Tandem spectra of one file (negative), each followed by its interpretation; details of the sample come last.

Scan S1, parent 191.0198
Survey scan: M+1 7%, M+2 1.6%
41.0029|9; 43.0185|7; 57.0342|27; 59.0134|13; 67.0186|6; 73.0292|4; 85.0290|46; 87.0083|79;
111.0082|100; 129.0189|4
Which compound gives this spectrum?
Putatively Citric acid (C6H8O7, [M-H]-): O=C(O)CC(O)(CC(=O)O)C(=O)O. Belongs to Organic acids and derivatives > Carboxylic acids and derivatives. RT 579 s. Energy setting: 35.
Peak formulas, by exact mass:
m/z 129.0189 C5H5O4- (loss of CH2O3)
m/z 111.0082 C5H3O3- (loss of CH4O4)
m/z 87.0083 C3H3O3-
m/z 85.0290 C4H5O2-
m/z 67.0186 C4H3O-
m/z 59.0134 C2H3O2- acetate or sugar cross-ring ion
m/z 57.0342 C3H5O-
m/z 43.0185 C2H3O-
m/z 41.0029 C2HO-

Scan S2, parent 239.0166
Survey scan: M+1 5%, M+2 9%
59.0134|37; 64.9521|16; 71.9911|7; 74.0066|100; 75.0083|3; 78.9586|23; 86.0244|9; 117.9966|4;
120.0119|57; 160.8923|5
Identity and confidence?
Tentative: Cystine (C6H12N2O4S2, [M-H]-), NC(CSSCC(N)C(=O)O)C(=O)O, or a close isomer. (Organic acids and derivatives > Carboxylic acids and derivatives). RT 579 s. Energy setting: 35.
Peak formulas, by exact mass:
m/z 120.0119 C3H6NO2S-
m/z 117.9966 C3H4NO2S-
m/z 86.0244 C3H4NO2-
m/z 74.0066 C2H4NS-
m/z 71.9911 C2H2NS-
m/z 64.9521 HS2-

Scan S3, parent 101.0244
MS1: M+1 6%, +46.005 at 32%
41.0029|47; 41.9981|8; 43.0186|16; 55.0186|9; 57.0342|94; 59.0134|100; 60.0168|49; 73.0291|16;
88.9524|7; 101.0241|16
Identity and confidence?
Composition C4H5O3-; not identified further. Confidence 1.00. RT 580 s. Energy setting: 35.
Peak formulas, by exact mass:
m/z 101.0241 C4H5O3- precursor
m/z 73.0291 C3H5O2- (loss of CO)
m/z 59.0134 C2H3O2- (loss of C2H2O)
m/z 57.0342 C3H5O- (loss of CO2)
m/z 55.0186 C3H3O- (loss of CH2O2)
m/z 43.0186 C2H3O- (loss of C2H2O2)
m/z 41.0029 C2HO- (loss of C2H4O2)

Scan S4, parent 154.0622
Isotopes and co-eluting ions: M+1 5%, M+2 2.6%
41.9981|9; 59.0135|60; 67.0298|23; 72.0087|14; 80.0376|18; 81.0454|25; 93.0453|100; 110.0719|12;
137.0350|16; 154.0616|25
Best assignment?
Formula C6H9N3O2, ion [M-H]-. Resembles histidine (NC(Cc1cnc[nH]1)C(=O)O) but not peak for peak; possibly an isomer. (Organic acids and derivatives > Carboxylic acids and derivatives). RT 580 s. Energy setting: 35.
Peak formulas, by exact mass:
m/z 154.0616 C6H8N3O2- precursor
m/z 137.0350 C6H5N2O2- (loss of NH3)
m/z 110.0719 C5H8N3- (loss of CO2)
m/z 93.0453 C5H5N2- (loss of CH3NO2)
m/z 81.0454 C4H5N2- (loss of C2H3NO2)
m/z 80.0376 C4H4N2-•
m/z 72.0087 C2H2NO2- (loss of C4H6N2)
m/z 67.0298 C3H3N2- (loss of C3H5NO2)

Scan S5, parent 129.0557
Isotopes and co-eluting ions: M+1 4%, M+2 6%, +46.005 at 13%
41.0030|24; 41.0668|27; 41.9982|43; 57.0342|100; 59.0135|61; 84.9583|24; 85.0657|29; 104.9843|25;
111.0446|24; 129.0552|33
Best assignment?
Composition C6H9O3-; not identified further. Confidence 1.00. RT 582 s. Energy setting: 35.
Peak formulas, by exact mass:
m/z 129.0552 C6H9O3- precursor
m/z 111.0446 C6H7O2- (loss of H2O)
m/z 85.0657 C5H9O- (loss of CO2)
m/z 59.0135 C2H3O2- (loss of C4H6O)
m/z 57.0342 C3H5O- (loss of C3H4O2)
m/z 41.0030 C2HO- (loss of C4H8O2)

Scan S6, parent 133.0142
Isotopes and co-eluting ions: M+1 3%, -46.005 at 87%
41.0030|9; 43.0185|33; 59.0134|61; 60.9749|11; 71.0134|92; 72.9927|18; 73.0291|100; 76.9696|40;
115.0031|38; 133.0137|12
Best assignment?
Composition C4H5O5-; not identified further. Confidence 0.99. RT 582 s. Energy setting: 35.
Peak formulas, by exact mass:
m/z 133.0137 C4H5O5- precursor
m/z 115.0031 C4H3O4- (loss of H2O)
m/z 72.9927 C2HO3- (loss of C2H4O2)
m/z 71.0134 C3H3O2- (loss of CH2O3)
m/z 59.0134 C2H3O2- (loss of C2H2O3)
m/z 43.0185 C2H3O- (loss of C2H2O4)
m/z 41.0030 C2HO- (loss of C2H4O4)

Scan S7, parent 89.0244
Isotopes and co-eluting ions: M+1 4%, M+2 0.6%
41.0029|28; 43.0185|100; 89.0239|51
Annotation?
Composition C3H5O3-; not identified further. Possibly formed in the source. Confidence 1.00. RT 583 s. Energy setting: 35.
Peak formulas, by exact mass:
m/z 89.0239 C3H5O3- precursor
m/z 43.0185 C2H3O- (loss of CH2O2)
m/z 41.0029 C2HO- (loss of CH4O2)

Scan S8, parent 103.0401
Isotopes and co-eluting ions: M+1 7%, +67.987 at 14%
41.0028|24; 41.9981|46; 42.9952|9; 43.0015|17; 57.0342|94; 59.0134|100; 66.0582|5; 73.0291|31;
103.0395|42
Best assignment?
Composition C4H7O3-; not identified further. Confidence 1.00. RT 583 s. Energy setting: 35.
Peak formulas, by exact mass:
m/z 103.0395 C4H7O3- precursor
m/z 73.0291 C3H5O2- (loss of CH2O)
m/z 59.0134 C2H3O2- (loss of C2H4O)
m/z 57.0342 C3H5O- (loss of CH2O2)
m/z 41.0028 C2HO- (loss of C2H6O2)

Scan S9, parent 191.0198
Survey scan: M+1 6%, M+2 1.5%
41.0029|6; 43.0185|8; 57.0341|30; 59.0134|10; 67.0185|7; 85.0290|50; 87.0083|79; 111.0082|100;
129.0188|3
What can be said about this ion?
C6H8O7, seen as [M-H]-. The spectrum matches Citric acid, O=C(O)CC(O)(CC(=O)O)C(=O)O (MSI level 2). Belongs to Organic acids and derivatives > Carboxylic acids and derivatives. RT 584 s. Energy setting: 35.
Peak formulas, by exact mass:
m/z 129.0188 C5H5O4- (loss of CH2O3)
m/z 111.0082 C5H3O3- (loss of CH4O4)
m/z 87.0083 C3H3O3-
m/z 85.0290 C4H5O2-
m/z 67.0185 C4H3O-
m/z 59.0134 C2H3O2- acetate or sugar cross-ring ion
m/z 57.0341 C3H5O-
m/z 43.0185 C2H3O-
m/z 41.0029 C2HO-

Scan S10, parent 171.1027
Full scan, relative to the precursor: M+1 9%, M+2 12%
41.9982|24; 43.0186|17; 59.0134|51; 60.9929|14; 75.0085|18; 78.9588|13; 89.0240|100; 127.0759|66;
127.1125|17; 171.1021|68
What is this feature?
Composition C9H15O3-; not identified further. Confidence 1.00. RT 584 s. Energy setting: 35.
Peak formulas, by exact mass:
m/z 171.1021 C9H15O3- precursor
m/z 127.1125 C8H15O- (loss of CO2)
m/z 127.0759 C7H11O2- (loss of C2H4O)
m/z 89.0240 C3H5O3- (loss of C6H10)
m/z 75.0085 C2H3O3- (loss of C7H12)
m/z 60.9929 CHO3-
m/z 59.0134 C2H3O2-
m/z 43.0186 C2H3O-

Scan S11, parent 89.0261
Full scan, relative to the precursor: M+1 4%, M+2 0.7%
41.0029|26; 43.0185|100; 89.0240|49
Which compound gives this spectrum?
Composition C3H5O3-; not identified further. Confidence 0.92. RT 584 s. Energy setting: 35.
Peak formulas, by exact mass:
m/z 89.0240 C3H5O3- precursor
m/z 43.0185 C2H3O- (loss of CH2O2)
m/z 41.0029 C2HO- (loss of CH4O2)

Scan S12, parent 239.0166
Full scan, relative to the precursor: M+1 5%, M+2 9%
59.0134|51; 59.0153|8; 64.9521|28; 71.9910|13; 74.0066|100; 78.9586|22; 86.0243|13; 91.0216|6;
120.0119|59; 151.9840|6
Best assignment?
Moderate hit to Cystine, O=C(O)C(N)CSSCC(N)C(=O)O; C6H12N2O4S2 as [M-H]-. The formula is firmer than the structure. Compound class: Organic acids and derivatives > Carboxylic acids and derivatives. RT 584 s. Energy setting: 35.
Peak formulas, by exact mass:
m/z 151.9840 C3H6NO2S2- (loss of C3H5NO2)
m/z 120.0119 C3H6NO2S-
m/z 86.0243 C3H4NO2-
m/z 74.0066 C2H4NS-
m/z 71.9910 C2H2NS-
m/z 64.9521 HS2-

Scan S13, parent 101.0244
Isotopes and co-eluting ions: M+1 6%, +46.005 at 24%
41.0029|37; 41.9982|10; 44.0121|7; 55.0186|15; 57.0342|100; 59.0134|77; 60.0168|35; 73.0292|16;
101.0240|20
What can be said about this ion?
Composition C4H5O3-; not identified further. Confidence 1.00. RT 585 s. Energy setting: 35.
Peak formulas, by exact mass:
m/z 101.0240 C4H5O3- precursor
m/z 73.0292 C3H5O2- (loss of CO)
m/z 59.0134 C2H3O2- (loss of C2H2O)
m/z 57.0342 C3H5O- (loss of CO2)
m/z 55.0186 C3H3O- (loss of CH2O2)
m/z 41.0029 C2HO- (loss of C2H4O2)

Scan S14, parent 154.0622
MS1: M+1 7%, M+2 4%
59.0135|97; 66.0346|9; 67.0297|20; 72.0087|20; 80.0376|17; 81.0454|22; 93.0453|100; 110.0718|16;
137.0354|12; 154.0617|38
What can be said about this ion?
C6H9N3O2, [M-H]-: histidine or an isomer (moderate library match). NC(Cc1cnc[nH]1)C(=O)O. Compound class: Organic acids and derivatives > Carboxylic acids and derivatives. RT 585 s. Energy setting: 35.
Peak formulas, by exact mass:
m/z 154.0617 C6H8N3O2- precursor
m/z 137.0354 C6H5N2O2- (loss of NH3)
m/z 110.0718 C5H8N3- (loss of CO2)
m/z 93.0453 C5H5N2- (loss of CH3NO2)
m/z 81.0454 C4H5N2- (loss of C2H3NO2)
m/z 80.0376 C4H4N2-•
m/z 72.0087 C2H2NO2- (loss of C4H6N2)
m/z 67.0297 C3H3N2- (loss of C3H5NO2)
m/z 66.0346 C4H4N- (loss of C2H4N2O2)

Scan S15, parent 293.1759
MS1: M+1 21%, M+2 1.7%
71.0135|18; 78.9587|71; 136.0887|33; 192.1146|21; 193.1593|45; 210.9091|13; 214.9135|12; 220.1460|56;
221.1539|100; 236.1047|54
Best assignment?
Likely formula C17H26O4 ([M-H]-, ion C17H25O4-). Confidence 0.96. RT 585 s. Energy setting: 35.
Possible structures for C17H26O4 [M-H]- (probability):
CC(C)(C)C1=CC(O)(CCC(=O)O)C=C(C(C)(C)C)C1=O (0.26)
2-(3,5-ditert-butyl-4-hydroxyphenoxy)propanoic acid, CC(Oc1cc(C(C)(C)C)c(O)c(C(C)(C)C)c1)C(=O)O (0.03)
something else (0.71)
Peak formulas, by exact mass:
m/z 236.1047 C13H16O4-•
m/z 221.1539 C14H21O2- (loss of C3H4O2)
m/z 220.1460 C14H20O2-•
m/z 193.1593 C13H21O-
m/z 192.1146 C12H16O2-•
m/z 136.0887 C9H12O-•
m/z 71.0135 C3H3O2-

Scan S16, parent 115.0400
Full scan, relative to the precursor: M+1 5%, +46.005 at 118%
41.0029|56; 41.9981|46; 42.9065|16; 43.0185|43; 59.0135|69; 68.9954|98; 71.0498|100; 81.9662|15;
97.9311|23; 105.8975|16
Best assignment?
Composition C5H7O3-; not identified further. Confidence 1.00. RT 586 s. Energy setting: 35.
Peak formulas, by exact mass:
m/z 71.0498 C4H7O- (loss of CO2)
m/z 59.0135 C2H3O2- (loss of C3H4O)
m/z 43.0185 C2H3O- (loss of C3H4O2)
m/z 41.0029 C2HO- (loss of C3H6O2)

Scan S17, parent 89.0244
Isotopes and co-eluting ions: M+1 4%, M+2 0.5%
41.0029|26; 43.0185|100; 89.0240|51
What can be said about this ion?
Composition C3H5O3-; not identified further. Possibly formed in the source. Confidence 1.00. RT 587 s. Energy setting: 35.
Peak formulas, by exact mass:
m/z 89.0240 C3H5O3- precursor
m/z 43.0185 C2H3O- (loss of CH2O2)
m/z 41.0029 C2HO- (loss of CH4O2)

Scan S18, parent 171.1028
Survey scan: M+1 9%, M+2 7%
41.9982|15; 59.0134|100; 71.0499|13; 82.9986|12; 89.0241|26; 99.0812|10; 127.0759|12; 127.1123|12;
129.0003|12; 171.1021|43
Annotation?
Composition C9H15O3-; not identified further. Confidence 1.00. RT 589 s. Energy setting: 35.
Peak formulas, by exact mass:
m/z 171.1021 C9H15O3- precursor
m/z 127.1123 C8H15O- (loss of CO2)
m/z 127.0759 C7H11O2- (loss of C2H4O)
m/z 99.0812 C6H11O- (loss of C3H4O2)
m/z 89.0241 C3H5O3- (loss of C6H10)
m/z 71.0499 C4H7O-
m/z 59.0134 C2H3O2-

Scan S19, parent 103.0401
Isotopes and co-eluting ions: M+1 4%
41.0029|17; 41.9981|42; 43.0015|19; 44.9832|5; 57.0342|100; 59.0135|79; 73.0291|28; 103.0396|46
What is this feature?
Composition C4H7O3-; not identified further. Confidence 1.00. RT 589 s. Energy setting: 35.
Peak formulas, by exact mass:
m/z 103.0396 C4H7O3- precursor
m/z 73.0291 C3H5O2- (loss of CH2O)
m/z 59.0135 C2H3O2- (loss of C2H4O)
m/z 57.0342 C3H5O- (loss of CH2O2)
m/z 41.0029 C2HO- (loss of C2H6O2)

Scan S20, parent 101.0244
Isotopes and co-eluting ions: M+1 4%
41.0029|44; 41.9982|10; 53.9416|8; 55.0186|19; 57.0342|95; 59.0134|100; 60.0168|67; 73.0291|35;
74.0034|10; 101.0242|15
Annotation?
Composition C4H5O3-; not identified further. Confidence 1.00. RT 590 s. Energy setting: 35.
Peak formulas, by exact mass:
m/z 101.0242 C4H5O3- precursor
m/z 73.0291 C3H5O2- (loss of CO)
m/z 59.0134 C2H3O2- (loss of C2H2O)
m/z 57.0342 C3H5O- (loss of CO2)
m/z 55.0186 C3H3O- (loss of CH2O2)
m/z 41.0029 C2HO- (loss of C2H4O2)

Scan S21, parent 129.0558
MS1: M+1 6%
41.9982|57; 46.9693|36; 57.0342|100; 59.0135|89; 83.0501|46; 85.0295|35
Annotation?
Composition C6H9O3-; not identified further. Confidence 1.00. RT 591 s. Energy setting: 35.
Peak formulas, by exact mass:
m/z 85.0295 C4H5O2- (loss of C2H4O)
m/z 83.0501 C5H7O- (loss of CH2O2)
m/z 59.0135 C2H3O2- (loss of C4H6O)
m/z 57.0342 C3H5O- (loss of C3H4O2)

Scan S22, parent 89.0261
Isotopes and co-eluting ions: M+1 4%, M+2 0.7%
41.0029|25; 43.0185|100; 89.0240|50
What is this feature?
Composition C3H5O3-; not identified further. Confidence 0.92. RT 592 s. Energy setting: 35.
Peak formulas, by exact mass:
m/z 89.0240 C3H5O3- precursor
m/z 43.0185 C2H3O- (loss of CH2O2)
m/z 41.0029 C2HO- (loss of CH4O2)

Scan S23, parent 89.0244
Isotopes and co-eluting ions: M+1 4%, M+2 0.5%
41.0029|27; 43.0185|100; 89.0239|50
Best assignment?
Composition C3H5O3-; not identified further. Possibly formed in the source. Confidence 1.00. RT 592 s. Energy setting: 35.
Peak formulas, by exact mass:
m/z 89.0239 C3H5O3- precursor
m/z 43.0185 C2H3O- (loss of CH2O2)
m/z 41.0029 C2HO- (loss of CH4O2)

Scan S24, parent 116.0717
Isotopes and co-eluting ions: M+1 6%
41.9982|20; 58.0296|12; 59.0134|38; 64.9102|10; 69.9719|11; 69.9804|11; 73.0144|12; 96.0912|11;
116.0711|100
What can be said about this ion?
Likely formula C5H11NO2 ([M-H]-, ion C5H10NO2-). Confidence 0.96. RT 592 s. Energy setting: 35.
Peak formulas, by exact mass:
m/z 116.0711 C5H10NO2- precursor
m/z 59.0134 C2H3O2- (loss of C3H7N)
m/z 58.0296 C2H4NO- (loss of C3H6O)
m/z 41.9982 CNO- (loss of C4H10O)

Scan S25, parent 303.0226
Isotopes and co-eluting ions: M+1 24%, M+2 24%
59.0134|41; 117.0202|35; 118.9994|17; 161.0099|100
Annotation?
Level 4: C9H12N4O4S2 | [M-H]-. RT 593 s. Energy setting: 35.
Peak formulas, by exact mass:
m/z 118.9994 C4H7S2-
m/z 59.0134 C2H3O2-

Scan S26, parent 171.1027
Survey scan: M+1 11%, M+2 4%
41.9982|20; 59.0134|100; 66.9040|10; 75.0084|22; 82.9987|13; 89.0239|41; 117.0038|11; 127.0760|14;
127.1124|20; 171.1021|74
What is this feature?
Composition C9H15O3-; not identified further. Confidence 1.00. RT 594 s. Energy setting: 35.
Peak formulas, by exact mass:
m/z 171.1021 C9H15O3- precursor
m/z 127.1124 C8H15O- (loss of CO2)
m/z 127.0760 C7H11O2- (loss of C2H4O)
m/z 89.0239 C3H5O3- (loss of C6H10)
m/z 75.0084 C2H3O3- (loss of C7H12)
m/z 59.0134 C2H3O2-

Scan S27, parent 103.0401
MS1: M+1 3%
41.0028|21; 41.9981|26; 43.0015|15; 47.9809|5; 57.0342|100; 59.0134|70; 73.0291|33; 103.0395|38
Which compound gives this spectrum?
Composition C4H7O3-; not identified further. Confidence 1.00. RT 594 s. Energy setting: 35.
Peak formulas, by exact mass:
m/z 103.0395 C4H7O3- precursor
m/z 73.0291 C3H5O2- (loss of CH2O)
m/z 59.0134 C2H3O2- (loss of C2H4O)
m/z 57.0342 C3H5O- (loss of CH2O2)
m/z 41.0028 C2HO- (loss of C2H6O2)

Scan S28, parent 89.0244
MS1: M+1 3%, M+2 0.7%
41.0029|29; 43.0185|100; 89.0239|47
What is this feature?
Composition C3H5O3-; not identified further. Possibly formed in the source. Confidence 1.00. RT 596 s. Energy setting: 35.
Peak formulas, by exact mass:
m/z 89.0239 C3H5O3- precursor
m/z 43.0185 C2H3O- (loss of CH2O2)
m/z 41.0029 C2HO- (loss of CH4O2)

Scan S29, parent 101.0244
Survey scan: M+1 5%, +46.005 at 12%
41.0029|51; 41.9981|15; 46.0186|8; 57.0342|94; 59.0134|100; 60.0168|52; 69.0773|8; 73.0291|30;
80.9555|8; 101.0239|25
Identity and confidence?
Composition C4H5O3-; not identified further. Confidence 1.00. RT 596 s. Energy setting: 35.
Peak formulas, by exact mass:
m/z 101.0239 C4H5O3- precursor
m/z 73.0291 C3H5O2- (loss of CO)
m/z 59.0134 C2H3O2- (loss of C2H2O)
m/z 57.0342 C3H5O- (loss of CO2)
m/z 41.0029 C2HO- (loss of C2H4O2)

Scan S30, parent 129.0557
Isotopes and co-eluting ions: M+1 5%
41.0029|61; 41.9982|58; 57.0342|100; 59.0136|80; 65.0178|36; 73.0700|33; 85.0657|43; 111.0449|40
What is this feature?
Composition C6H9O3-; not identified further. Confidence 1.00. RT 597 s. Energy setting: 35.
Peak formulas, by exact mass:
m/z 111.0449 C6H7O2- (loss of H2O)
m/z 85.0657 C5H9O- (loss of CO2)
m/z 59.0136 C2H3O2- (loss of C4H6O)
m/z 57.0342 C3H5O- (loss of C3H4O2)
m/z 41.0029 C2HO- (loss of C4H8O2)

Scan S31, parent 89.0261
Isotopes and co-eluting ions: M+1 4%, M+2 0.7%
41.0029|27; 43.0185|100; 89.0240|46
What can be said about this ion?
Composition C3H5O3-; not identified further. Confidence 0.92. RT 598 s. Energy setting: 35.
Peak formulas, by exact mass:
m/z 89.0240 C3H5O3- precursor
m/z 43.0185 C2H3O- (loss of CH2O2)
m/z 41.0029 C2HO- (loss of CH4O2)

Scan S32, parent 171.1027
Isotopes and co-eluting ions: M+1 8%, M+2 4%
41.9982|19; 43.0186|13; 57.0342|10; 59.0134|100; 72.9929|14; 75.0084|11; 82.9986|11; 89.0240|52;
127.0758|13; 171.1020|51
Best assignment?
Composition C9H15O3-; not identified further. Confidence 1.00. RT 599 s. Energy setting: 35.
Peak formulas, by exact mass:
m/z 171.1020 C9H15O3- precursor
m/z 127.0758 C7H11O2- (loss of C2H4O)
m/z 89.0240 C3H5O3- (loss of C6H10)
m/z 75.0084 C2H3O3- (loss of C7H12)
m/z 72.9929 C2HO3- (loss of C7H14)
m/z 59.0134 C2H3O2-
m/z 57.0342 C3H5O-
m/z 43.0186 C2H3O-

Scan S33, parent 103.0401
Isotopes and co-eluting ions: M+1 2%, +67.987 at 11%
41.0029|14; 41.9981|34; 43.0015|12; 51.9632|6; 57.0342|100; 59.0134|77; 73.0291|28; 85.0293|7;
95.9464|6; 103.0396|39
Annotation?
Composition C4H7O3-; not identified further. Confidence 1.00. RT 599 s. Energy setting: 35.
Peak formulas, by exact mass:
m/z 103.0396 C4H7O3- precursor
m/z 85.0293 C4H5O2- (loss of H2O)
m/z 73.0291 C3H5O2- (loss of CH2O)
m/z 59.0134 C2H3O2- (loss of C2H4O)
m/z 57.0342 C3H5O- (loss of CH2O2)
m/z 41.0029 C2HO- (loss of C2H6O2)

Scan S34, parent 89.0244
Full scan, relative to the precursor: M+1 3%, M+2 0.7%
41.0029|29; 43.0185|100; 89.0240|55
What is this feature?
Composition C3H5O3-; not identified further. Possibly formed in the source. Confidence 1.00. RT 601 s. Energy setting: 35.
Peak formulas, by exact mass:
m/z 89.0240 C3H5O3- precursor
m/z 43.0185 C2H3O- (loss of CH2O2)
m/z 41.0029 C2HO- (loss of CH4O2)

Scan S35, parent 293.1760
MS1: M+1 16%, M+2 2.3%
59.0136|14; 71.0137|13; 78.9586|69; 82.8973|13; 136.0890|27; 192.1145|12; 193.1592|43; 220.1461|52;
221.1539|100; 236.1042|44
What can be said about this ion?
Likely formula C17H26O4 ([M-H]-, ion C17H25O4-). Confidence 0.96. RT 601 s. Energy setting: 35.
Possible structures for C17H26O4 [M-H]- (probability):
CC(C)(C)C1=CC(O)(CCC(=O)O)C=C(C(C)(C)C)C1=O (0.27)
2-(3,5-ditert-butyl-4-hydroxyphenoxy)propanoic acid, CC(Oc1cc(C(C)(C)C)c(O)c(C(C)(C)C)c1)C(=O)O (0.03)
something else (0.70)
Peak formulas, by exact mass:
m/z 236.1042 C13H16O4-•
m/z 221.1539 C14H21O2- (loss of C3H4O2)
m/z 220.1461 C14H20O2-•
m/z 193.1592 C13H21O-
m/z 192.1145 C12H16O2-•
m/z 136.0890 C9H12O-•
m/z 71.0137 C3H3O2-
m/z 59.0136 C2H3O2-

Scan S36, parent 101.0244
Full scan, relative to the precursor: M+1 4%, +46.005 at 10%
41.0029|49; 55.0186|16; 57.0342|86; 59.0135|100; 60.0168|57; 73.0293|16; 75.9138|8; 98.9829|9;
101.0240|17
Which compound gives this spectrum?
Composition C4H5O3-; not identified further. Confidence 1.00. RT 601 s. Energy setting: 35.
Peak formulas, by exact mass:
m/z 101.0240 C4H5O3- precursor
m/z 73.0293 C3H5O2- (loss of CO)
m/z 59.0135 C2H3O2- (loss of C2H2O)
m/z 57.0342 C3H5O- (loss of CO2)
m/z 55.0186 C3H3O- (loss of CH2O2)
m/z 41.0029 C2HO- (loss of C2H4O2)

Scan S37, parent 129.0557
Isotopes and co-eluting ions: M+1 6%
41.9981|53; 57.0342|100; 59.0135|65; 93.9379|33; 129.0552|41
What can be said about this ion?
Composition C6H9O3-; not identified further. Confidence 1.00. RT 602 s. Energy setting: 35.
Peak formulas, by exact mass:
m/z 129.0552 C6H9O3- precursor
m/z 59.0135 C2H3O2- (loss of C4H6O)
m/z 57.0342 C3H5O- (loss of C3H4O2)

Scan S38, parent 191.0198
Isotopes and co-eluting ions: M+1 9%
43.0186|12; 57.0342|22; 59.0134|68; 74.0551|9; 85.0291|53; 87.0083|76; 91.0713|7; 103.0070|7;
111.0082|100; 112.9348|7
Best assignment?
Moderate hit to Citric acid, O=C(O)CC(O)(CC(=O)O)C(=O)O; C6H8O7 as [M-H]-. The formula is firmer than the structure. Belongs to Organic acids and derivatives / Carboxylic acids and derivatives. RT 603 s. Energy setting: 35.
Peak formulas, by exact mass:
m/z 111.0082 C5H3O3- (loss of CH4O4)
m/z 87.0083 C3H3O3-
m/z 85.0291 C4H5O2-
m/z 59.0134 C2H3O2-
m/z 57.0342 C3H5O-
m/z 43.0186 C2H3O-

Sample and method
Organism: Homo sapiens
Acquired on: Thermo Orbitrap Fusion Lumos Tribrid
Sample metadata: time: day 28 after CAR T infusion; treatment: CD19 CAR T cell therapy; material: bone marrow serum; method: HILIC negative; clinical group: leukemia, long-term responder to CD19 CAR T therapy; sample source: Bone marrow serum
Study: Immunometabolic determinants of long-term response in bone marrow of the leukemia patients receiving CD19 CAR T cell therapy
